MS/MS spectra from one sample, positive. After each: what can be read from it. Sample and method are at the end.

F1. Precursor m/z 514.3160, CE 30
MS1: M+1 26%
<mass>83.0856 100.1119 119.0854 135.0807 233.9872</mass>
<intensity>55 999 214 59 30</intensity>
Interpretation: Tentative composition C30H44NO6+. Estimated probability 0.81. tR 0.8 min.
Assigned peaks: m/z 135.0807 C9H11O+; m/z 119.0854 C9H11+; m/z 100.1119 C6H14N+; m/z 83.0856 C6H11+

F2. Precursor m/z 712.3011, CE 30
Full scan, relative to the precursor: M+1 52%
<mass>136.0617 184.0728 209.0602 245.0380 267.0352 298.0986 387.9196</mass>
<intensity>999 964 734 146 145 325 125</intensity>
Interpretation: Not annotated. tR 0.7 min.

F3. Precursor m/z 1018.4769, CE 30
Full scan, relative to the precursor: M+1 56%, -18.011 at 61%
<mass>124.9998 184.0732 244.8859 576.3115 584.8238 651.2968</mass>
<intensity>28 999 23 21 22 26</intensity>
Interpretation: Unassigned. tR 0.7 min.

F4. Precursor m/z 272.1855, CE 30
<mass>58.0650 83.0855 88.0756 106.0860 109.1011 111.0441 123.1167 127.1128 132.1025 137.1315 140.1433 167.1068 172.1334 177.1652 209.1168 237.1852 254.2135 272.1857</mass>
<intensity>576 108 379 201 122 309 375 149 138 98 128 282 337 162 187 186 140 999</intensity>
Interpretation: The ion is C14H26NO4+. Estimated probability 0.95. tR 0.9 min.
Assigned peaks: m/z 272.1857 C14H26NO4+ (precursor); m/z 209.1168 C12H17O3+ (C2H9NO lost); m/z 172.1334 C9H18NO2+; m/z 167.1068 C10H15O2+; m/z 140.1433 C9H18N+; m/z 137.1315 C10H17+; m/z 132.1025 C6H14NO2+; m/z 123.1167 C9H15+; m/z 111.0441 C6H7O2+; m/z 109.1011 C8H13+; m/z 106.0860 C4H12NO2+; m/z 88.0756 C4H10NO+; m/z 83.0855 C6H11+; m/z 58.0650 C3H8N+

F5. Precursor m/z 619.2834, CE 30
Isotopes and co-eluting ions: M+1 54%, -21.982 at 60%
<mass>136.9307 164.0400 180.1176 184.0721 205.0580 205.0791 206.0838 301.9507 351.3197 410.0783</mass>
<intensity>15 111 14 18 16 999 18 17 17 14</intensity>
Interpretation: Unassigned. tR 0.9 min.

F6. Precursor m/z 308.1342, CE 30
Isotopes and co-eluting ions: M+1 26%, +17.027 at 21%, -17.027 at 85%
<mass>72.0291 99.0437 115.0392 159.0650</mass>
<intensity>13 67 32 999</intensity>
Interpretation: Ion C12H22NO8+, likely [M+NH4]+ of C12H18O8; structure open. Estimated probability 0.99. tR 0.8 min.
Possible structures for C12H18O8 [M+NH4]+ (probability): 2,3-diacetyloxypropyl 2-acetyloxypropanoate, CC(=O)OCC(COC(=O)C(C)OC(C)=O)OC(C)=O (0.11); 2-(3-acetyloxypropanoyloxy)ethyl 3-acetyloxypropanoate, CC(=O)OCCC(=O)OCCOC(=O)CCOC(C)=O (0.08); CC(=O)OCC(COC(C)=O)OC(=O)C(C)OC(C)=O (in silico) (0.03); 5-(1,3-diacetyloxypropan-2-yloxy)-5-oxopentanoic acid, CC(=O)OCC(COC(C)=O)OC(=O)CCCC(=O)O (0.03); other (0.75)
Assigned peaks: m/z 159.0650 C7H11O4+; m/z 99.0437 C5H7O2+

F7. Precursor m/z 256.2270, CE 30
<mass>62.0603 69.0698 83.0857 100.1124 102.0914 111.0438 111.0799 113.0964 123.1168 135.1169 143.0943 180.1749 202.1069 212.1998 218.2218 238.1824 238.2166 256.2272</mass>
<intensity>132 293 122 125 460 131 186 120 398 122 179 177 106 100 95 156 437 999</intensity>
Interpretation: The ion is C15H30NO2+. Estimated probability 0.98. tR 0.9 min.
Assigned peaks: m/z 256.2272 C15H30NO2+ (precursor); m/z 238.2166 C15H28NO+ (H2O lost); m/z 212.1998 C13H26NO+ (C2H4O lost); m/z 180.1749 C12H22N+ (C3H8O2 lost); m/z 135.1169 C10H15+; m/z 123.1168 C9H15+; m/z 113.0964 C7H13O+; m/z 111.0799 C7H11O+; m/z 111.0438 C6H7O2+; m/z 83.0857 C6H11+; m/z 69.0698 C5H9+

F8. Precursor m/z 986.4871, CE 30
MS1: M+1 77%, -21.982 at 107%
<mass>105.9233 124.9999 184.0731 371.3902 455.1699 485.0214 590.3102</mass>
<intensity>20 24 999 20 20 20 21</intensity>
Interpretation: No confident match or formula. tR 0.7 min.

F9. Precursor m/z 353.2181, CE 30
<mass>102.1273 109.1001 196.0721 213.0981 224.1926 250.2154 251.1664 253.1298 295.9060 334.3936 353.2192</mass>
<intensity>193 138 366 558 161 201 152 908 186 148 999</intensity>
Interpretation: No confident match or formula. tR 0.7 min.

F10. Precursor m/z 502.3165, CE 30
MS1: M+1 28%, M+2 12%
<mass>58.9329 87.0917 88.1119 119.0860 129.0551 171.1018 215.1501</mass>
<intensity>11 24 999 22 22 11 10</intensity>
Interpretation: No annotation. tR 0.8 min.

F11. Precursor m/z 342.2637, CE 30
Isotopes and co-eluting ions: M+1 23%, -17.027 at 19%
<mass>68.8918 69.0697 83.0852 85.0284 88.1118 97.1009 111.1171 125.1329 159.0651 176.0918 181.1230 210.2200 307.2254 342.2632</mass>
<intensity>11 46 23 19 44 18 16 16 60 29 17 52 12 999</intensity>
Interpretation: The ion is C19H36NO4+. Estimated probability 0.97. tR 1.0 min.
Assigned peaks: m/z 342.2632 C19H36NO4+ (precursor); m/z 307.2254 C19H31O3+ (H2O + NH3 lost); m/z 181.1230 C11H17O2+; m/z 176.0918 C7H14NO4+; m/z 159.0651 C7H11O4+; m/z 125.1329 C9H17+; m/z 111.1171 C8H15+; m/z 97.1009 C7H13+; m/z 88.1118 C5H14N+; m/z 85.0284 C4H5O2+; m/z 83.0852 C6H11+; m/z 69.0697 C5H9+

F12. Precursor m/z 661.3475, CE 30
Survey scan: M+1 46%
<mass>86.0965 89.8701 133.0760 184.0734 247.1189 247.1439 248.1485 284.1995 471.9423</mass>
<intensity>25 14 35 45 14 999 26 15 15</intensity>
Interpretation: Unassigned. tR 0.9 min.

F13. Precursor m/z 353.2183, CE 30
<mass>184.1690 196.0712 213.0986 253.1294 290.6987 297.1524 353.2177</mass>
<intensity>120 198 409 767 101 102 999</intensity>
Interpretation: No annotation. tR 0.8 min.

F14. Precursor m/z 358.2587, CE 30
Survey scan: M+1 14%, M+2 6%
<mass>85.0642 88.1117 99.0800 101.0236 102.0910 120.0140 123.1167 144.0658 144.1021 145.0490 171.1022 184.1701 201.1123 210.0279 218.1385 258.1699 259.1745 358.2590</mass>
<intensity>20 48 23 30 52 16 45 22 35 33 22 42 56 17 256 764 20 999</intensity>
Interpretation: Ion C19H36NO5+, likely [M+H]+ of C19H35NO5; structure open. Likely class: Fatty Acyls. Estimated probability 0.94. tR 1.0 min.
Possible structures for C19H35NO5 [M+H]+ (probability): CCC(CC)(C(=O)OC)C(=O)OCCN1C(C)(C)CC(O)CC1(C)C (0.16); CCCCOC(=O)CCC(=O)OCCN1C(C)(C)CC(O)CC1(C)C (in silico) (0.13); other (0.71)
Assigned peaks: m/z 358.2590 C19H36NO5+ (precursor); m/z 258.1699 C13H24NO4+; m/z 218.1385 C10H20NO4+; m/z 201.1123 C10H17O4+; m/z 184.1701 C11H22NO+; m/z 145.0490 C6H9O4+; m/z 144.1021 C7H14NO2+; m/z 123.1167 C9H15+; m/z 102.0910 C5H12NO+; m/z 88.1117 C5H14N+

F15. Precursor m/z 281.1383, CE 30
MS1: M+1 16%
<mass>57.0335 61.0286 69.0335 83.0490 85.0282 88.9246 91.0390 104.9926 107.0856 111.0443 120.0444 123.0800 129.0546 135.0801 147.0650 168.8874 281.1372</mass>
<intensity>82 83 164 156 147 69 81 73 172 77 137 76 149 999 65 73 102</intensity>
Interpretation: The ion is C15H21O5+. Estimated probability 1.00. tR 0.7 min.
Possible structures for C15H22O6 [M+H-H2O]+ (probability): Cc1ccc(C2OC(CO)C(O)C(C(O)CO)O2)cc1C (0.27); Cc1ccc(C2OCC(O)C(C(O)C(O)CO)O2)cc1C (0.09); Cc1ccc(C2OCC(O)C(C(O)C(O)CO)O2)c(C)c1 (0.07); other (0.57)
Assigned peaks: m/z 281.1372 C15H21O5+ (precursor); m/z 147.0650 C6H11O4+; m/z 135.0801 C9H11O+; m/z 129.0546 C6H9O3+; m/z 123.0800 C8H11O+; m/z 111.0443 C6H7O2+; m/z 107.0856 C8H11+; m/z 91.0390 C3H7O3+; m/z 85.0282 C4H5O2+; m/z 83.0490 C5H7O+; m/z 69.0335 C4H5O+; m/z 61.0286 C2H5O2+; m/z 57.0335 C3H5O+

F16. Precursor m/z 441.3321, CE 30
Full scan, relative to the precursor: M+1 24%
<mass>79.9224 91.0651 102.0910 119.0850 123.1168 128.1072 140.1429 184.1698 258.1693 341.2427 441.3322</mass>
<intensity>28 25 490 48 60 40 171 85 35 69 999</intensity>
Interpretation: Ion C24H45N2O5+, likely [M+H]+ of C24H44N2O5; structure open. Likely class: Piperidines. Estimated probability 0.98. tR 0.8 min.
Possible structures for C24H44N2O5 [M+H]+ (probability): CC1(C)CC(OC(=O)CCC(=O)OC2CC(C)(C)N(CCO)C(C)(C)C2)CC(C)(C)N1 (in silico) (0.12); other (0.88)
Assigned peaks: m/z 441.3322 C24H45N2O5+ (precursor); m/z 341.2427 C18H33N2O4+; m/z 258.1693 C13H24NO4+; m/z 184.1698 C11H22NO+; m/z 140.1429 C9H18N+; m/z 128.1072 C7H14NO+; m/z 123.1168 C9H15+; m/z 119.0850 C9H11+; m/z 102.0910 C5H12NO+

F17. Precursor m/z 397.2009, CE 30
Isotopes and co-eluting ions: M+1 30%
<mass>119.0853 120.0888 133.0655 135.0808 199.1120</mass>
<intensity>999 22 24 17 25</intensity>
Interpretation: The ion is C24H29O5+. Estimated probability 0.96. tR 0.9 min.
Possible structures for C24H30O6 [M+H-H2O]+ (probability): Dimethyldibenzylidene sorbitol, Cc1ccc(C2OC3COC(c4ccc(C)c(C)c4)OC3C(C(O)CO)O2)cc1C (0.21); Cc1ccc(C)c(C2OC3COC(c4cc(C)ccc4C)OC3C(C(O)CO)O2)c1 (0.07); other (0.72)
Assigned peaks: m/z 119.0853 C9H11+

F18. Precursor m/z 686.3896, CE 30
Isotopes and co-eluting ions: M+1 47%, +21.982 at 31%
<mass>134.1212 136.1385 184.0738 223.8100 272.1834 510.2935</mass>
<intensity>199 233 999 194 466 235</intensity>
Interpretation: No annotation. tR 0.7 min.

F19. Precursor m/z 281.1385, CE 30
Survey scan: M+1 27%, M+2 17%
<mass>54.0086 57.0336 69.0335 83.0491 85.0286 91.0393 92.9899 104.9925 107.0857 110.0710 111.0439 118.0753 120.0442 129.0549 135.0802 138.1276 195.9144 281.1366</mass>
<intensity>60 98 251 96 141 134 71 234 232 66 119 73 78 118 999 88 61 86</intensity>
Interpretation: The ion is C15H21O5+. Estimated probability 1.00. tR 0.8 min.
Possible structures for C15H22O6 [M+H-H2O]+ (probability): Cc1ccc(C2OC(CO)C(O)C(C(O)CO)O2)cc1C (0.27); Cc1ccc(C2OCC(O)C(C(O)C(O)CO)O2)cc1C (0.09); Cc1ccc(C2OCC(O)C(C(O)C(O)CO)O2)c(C)c1 (0.07); other (0.57)
Assigned peaks: m/z 281.1366 C15H21O5+ (precursor); m/z 135.0802 C9H11O+; m/z 129.0549 C6H9O3+; m/z 111.0439 C6H7O2+; m/z 107.0857 C8H11+; m/z 91.0393 C3H7O3+; m/z 85.0286 C4H5O2+; m/z 83.0491 C5H7O+; m/z 69.0335 C4H5O+; m/z 57.0336 C3H5O+

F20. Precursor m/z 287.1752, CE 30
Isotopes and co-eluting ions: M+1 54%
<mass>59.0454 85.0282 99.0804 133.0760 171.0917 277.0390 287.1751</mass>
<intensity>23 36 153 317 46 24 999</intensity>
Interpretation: Unassigned. tR 1.0 min.

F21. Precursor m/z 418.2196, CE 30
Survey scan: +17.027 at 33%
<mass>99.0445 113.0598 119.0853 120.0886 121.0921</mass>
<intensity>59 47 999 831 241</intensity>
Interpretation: No confident match or formula. tR 0.9 min.

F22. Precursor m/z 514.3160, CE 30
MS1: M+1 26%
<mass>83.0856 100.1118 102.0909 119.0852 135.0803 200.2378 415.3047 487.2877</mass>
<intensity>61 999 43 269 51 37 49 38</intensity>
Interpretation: Tentative composition C30H44NO6+. Estimated probability 0.81. tR 0.9 min.
Assigned peaks: m/z 135.0803 C9H11O+; m/z 119.0852 C9H11+; m/z 102.0909 C5H12NO+; m/z 100.1118 C6H14N+; m/z 83.0856 C6H11+

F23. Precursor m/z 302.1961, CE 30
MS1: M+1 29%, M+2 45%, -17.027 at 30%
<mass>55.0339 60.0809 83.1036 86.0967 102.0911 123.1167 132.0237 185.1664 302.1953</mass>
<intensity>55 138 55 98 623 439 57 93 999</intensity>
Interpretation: The ion is C15H28NO5+. Estimated probability 0.99. tR 0.8 min.
Assigned peaks: m/z 302.1953 C15H28NO5+ (precursor); m/z 123.1167 C9H15+; m/z 102.0911 C5H12NO+; m/z 86.0967 C5H12N+; m/z 60.0809 C3H10N+

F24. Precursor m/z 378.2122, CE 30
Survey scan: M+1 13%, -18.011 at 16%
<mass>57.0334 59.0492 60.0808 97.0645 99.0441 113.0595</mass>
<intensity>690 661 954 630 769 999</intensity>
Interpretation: Tentative composition C17H32NO8+. Estimated probability 0.75. tR 0.9 min.
Assigned peaks: m/z 113.0595 C6H9O2+; m/z 99.0441 C5H7O2+; m/z 97.0645 C6H9O+; m/z 60.0808 C3H10N+; m/z 59.0492 C3H7O+; m/z 57.0334 C3H5O+

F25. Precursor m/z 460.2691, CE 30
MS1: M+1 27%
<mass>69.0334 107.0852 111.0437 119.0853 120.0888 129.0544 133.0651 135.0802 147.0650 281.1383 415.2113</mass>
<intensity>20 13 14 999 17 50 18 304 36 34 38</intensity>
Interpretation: The ion is best explained as C26H38NO6+. tR 1.0 min.
Assigned peaks: m/z 135.0802 C9H11O+; m/z 129.0544 C6H9O3+; m/z 119.0853 C9H11+

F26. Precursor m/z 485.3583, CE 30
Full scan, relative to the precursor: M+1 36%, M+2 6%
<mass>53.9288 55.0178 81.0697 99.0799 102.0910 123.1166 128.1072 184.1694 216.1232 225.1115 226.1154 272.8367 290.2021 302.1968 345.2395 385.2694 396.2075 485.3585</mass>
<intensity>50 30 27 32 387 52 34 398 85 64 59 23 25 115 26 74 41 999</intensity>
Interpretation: Ion C26H49N2O6+, likely [M+H]+ of C26H48N2O6; structure open. Estimated probability 0.95. tR 0.9 min.
Possible structures for C26H48N2O6 [M+H]+ (probability): CC1(C)CC(OC(=O)CCC(=O)OC2CC(C)(C)N(CCO)C(C)(C)C2)CC(C)(C)N1CCO (0.49); CCON1C(C)(C)CC(OC(=O)CCC(=O)OC2CC(C)(C)N(OCC)C(C)(C)C2)CC1(C)C (0.05); other (0.46)
Assigned peaks: m/z 485.3585 C26H49N2O6+ (precursor); m/z 385.2694 C20H37N2O5+; m/z 225.1115 C12H17O4+; m/z 216.1232 C10H18NO4+; m/z 184.1694 C11H22NO+; m/z 128.1072 C7H14NO+; m/z 123.1166 C9H15+; m/z 102.0910 C5H12NO+; m/z 99.0799 C6H11O+; m/z 81.0697 C6H9+; m/z 55.0178 C3H3O+

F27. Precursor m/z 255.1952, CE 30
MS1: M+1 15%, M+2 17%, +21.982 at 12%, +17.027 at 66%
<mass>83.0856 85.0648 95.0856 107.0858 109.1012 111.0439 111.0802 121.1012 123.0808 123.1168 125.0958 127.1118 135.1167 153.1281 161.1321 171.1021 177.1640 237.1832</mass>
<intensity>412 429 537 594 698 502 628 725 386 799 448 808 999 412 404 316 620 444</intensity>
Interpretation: Ion C15H27O3+, likely [M+H]+ of C15H26O3; structure open. Estimated probability 0.94. tR 0.9 min.
Possible structures for C15H26O3 [M+H]+ (probability): 6-Acetoxydihydrotheaspirane, CC(=O)OC1(C)CCCC(C)(C)C12CCC(C)O2 (0.13); other (0.87)
Assigned peaks: m/z 177.1640 C13H21+ (C2H6O3 lost); m/z 171.1021 C9H15O3+ (C6H12 lost); m/z 161.1321 C12H17+ (C3H10O3 lost); m/z 153.1281 C10H17O+; m/z 135.1167 C10H15+; m/z 127.1118 C8H15O+; m/z 125.0958 C8H13O+; m/z 123.1168 C9H15+; m/z 123.0808 C8H11O+; m/z 121.1012 C9H13+; m/z 111.0802 C7H11O+; m/z 111.0439 C6H7O2+; m/z 109.1012 C8H13+; m/z 107.0858 C8H11+; m/z 95.0856 C7H11+; m/z 85.0648 C5H9O+; m/z 83.0856 C6H11+

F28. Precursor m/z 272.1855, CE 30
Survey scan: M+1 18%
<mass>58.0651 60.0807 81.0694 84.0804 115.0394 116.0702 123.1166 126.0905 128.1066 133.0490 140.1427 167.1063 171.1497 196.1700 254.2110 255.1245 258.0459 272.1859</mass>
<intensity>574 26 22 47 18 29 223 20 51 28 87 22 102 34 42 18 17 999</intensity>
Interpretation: Ion C14H26NO4+, likely [M+H]+ of C14H25NO4; structure open. Likely class: Fatty Acyls. Estimated probability 0.94. tR 0.8 min.
Possible structures for C14H25NO4 [M+H]+ (probability): COC(=O)CCC(=O)OC1CC(C)(C)NC(C)(C)C1 (0.25); CC1(C)CC(OC(=O)CCCC(=O)O)CC(C)(C)N1 (0.23); CC(CC(=O)OC1CC(C)(C)NC(C)(C)C1)C(=O)O (0.04); other (0.48)
Assigned peaks: m/z 272.1859 C14H26NO4+ (precursor); m/z 196.1700 C12H22NO+ (C2H4O3 lost); m/z 140.1427 C9H18N+; m/z 133.0490 C5H9O4+; m/z 128.1066 C7H14NO+; m/z 123.1166 C9H15+; m/z 116.0702 C5H10NO2+; m/z 84.0804 C5H10N+; m/z 60.0807 C3H10N+; m/z 58.0651 C3H8N+

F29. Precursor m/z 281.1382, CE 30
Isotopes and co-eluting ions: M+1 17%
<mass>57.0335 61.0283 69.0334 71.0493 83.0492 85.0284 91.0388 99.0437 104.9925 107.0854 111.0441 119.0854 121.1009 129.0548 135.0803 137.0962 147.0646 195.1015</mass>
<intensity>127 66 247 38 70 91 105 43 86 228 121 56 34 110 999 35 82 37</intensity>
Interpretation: The ion is C15H21O5+. Estimated probability 1.00. tR 0.9 min.
Possible structures for C15H22O6 [M+H-H2O]+ (probability): Cc1ccc(C2OC(CO)C(O)C(C(O)CO)O2)cc1C (0.27); Cc1ccc(C2OCC(O)C(C(O)C(O)CO)O2)cc1C (0.09); Cc1ccc(C2OCC(O)C(C(O)C(O)CO)O2)c(C)c1 (0.07); other (0.57)
Assigned peaks: m/z 147.0646 C6H11O4+; m/z 135.0803 C9H11O+; m/z 129.0548 C6H9O3+; m/z 119.0854 C9H11+; m/z 111.0441 C6H7O2+; m/z 107.0854 C8H11+; m/z 99.0437 C5H7O2+; m/z 91.0388 C3H7O3+; m/z 85.0284 C4H5O2+; m/z 83.0492 C5H7O+; m/z 69.0334 C4H5O+; m/z 61.0283 C2H5O2+; m/z 57.0335 C3H5O+

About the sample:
Organism or sample type: Caenorhabditis elegans
Instrument: Thermo Orbitrap ID-X Tribrid
Time: day 1 adult
Method: positive mode lipidomics, C18
Material: whole worms (day 1 adults)
Genotype: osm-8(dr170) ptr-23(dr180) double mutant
Medium: NGM plates with OP50, 51 mM NaCl
This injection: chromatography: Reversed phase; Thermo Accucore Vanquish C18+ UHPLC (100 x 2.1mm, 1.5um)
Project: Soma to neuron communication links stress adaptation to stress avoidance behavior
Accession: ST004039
